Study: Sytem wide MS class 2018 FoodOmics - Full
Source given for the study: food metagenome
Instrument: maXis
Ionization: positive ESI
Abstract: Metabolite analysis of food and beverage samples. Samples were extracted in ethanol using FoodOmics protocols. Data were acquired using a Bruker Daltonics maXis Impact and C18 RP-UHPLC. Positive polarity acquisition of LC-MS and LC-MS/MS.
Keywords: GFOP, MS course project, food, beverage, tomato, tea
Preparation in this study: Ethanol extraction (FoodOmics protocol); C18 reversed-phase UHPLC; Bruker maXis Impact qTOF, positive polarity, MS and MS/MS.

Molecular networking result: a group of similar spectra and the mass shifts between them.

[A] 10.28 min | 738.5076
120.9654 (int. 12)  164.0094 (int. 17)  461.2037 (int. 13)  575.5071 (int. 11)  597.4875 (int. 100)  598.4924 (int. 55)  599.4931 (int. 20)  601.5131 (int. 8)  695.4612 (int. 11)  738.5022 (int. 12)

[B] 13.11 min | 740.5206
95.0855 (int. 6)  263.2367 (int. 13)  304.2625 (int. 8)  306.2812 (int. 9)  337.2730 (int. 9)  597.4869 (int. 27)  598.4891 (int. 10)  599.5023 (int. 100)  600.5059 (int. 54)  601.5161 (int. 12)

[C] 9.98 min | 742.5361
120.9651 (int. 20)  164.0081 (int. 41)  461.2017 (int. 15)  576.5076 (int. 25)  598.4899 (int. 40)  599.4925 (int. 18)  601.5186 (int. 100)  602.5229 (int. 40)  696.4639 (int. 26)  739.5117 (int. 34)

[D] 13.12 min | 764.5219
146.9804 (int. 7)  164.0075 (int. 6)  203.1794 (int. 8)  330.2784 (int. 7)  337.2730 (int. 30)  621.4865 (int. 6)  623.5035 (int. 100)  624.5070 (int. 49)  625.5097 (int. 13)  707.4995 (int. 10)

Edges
D vs B: delta m/z 24.0012, +C2
C vs B: delta m/z 2.0155, +H2
B vs A: delta m/z 2.0130, +H2

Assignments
B: Fragment formulas: 601.5161 C39H69O4+, 599.5023 C39H67O4+, 597.4869 C39H65O4+, 337.2730 C21H37O3+, 304.2625 C20H34NO+, 263.2367 C18H31O+. [M+H]+ of PE 36:4, C41H74NO8P (rule-based lipid annotation). Only the total of carbons and double bonds is known.
D: Composition C43H75NO8P+; not identified further.
C: Fragment formulas: 601.5186 C39H69O4+, 576.5076 C33H71NO4P+. Lipid: PE 36:3 (C41H76NO8P, [M+H]+).
A: Likely formula C41H72NO8P ([M+H]+, ion C41H73NO8P+).
